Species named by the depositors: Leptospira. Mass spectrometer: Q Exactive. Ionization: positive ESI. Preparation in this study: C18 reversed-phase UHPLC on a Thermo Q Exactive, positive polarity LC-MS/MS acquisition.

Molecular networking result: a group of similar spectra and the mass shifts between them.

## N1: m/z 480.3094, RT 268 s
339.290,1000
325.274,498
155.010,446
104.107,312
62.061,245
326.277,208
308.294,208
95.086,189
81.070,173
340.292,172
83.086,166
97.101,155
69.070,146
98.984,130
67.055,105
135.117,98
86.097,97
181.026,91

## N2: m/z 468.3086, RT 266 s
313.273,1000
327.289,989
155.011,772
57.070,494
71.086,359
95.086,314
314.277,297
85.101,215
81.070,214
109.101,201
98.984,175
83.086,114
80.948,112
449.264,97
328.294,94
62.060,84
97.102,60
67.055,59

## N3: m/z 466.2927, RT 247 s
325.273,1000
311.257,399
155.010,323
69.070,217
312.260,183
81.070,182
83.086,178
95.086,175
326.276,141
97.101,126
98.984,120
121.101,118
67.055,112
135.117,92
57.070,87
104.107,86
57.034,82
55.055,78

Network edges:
N1 - N3: 14.017 (+CH2)
N2 - N3: 2.016 (+H2)

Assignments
N3: Main product ions: 325.273 C20H37O3+, 311.257 C19H35O3+, 155.010 C3H8O5P+, 69.070 C5H9+. Lipid: LPE 17:1 (C22H44NO7P, [M+H]+).
N1: Ion formula C23H47NO7P+; adduct and structure open. Likely class: Glycerophospholipids.
N2: Level 3: LPE 17:0 | C22H46NO7P | [M+H]+. Branching and the place of the chain on the backbone are not determined.
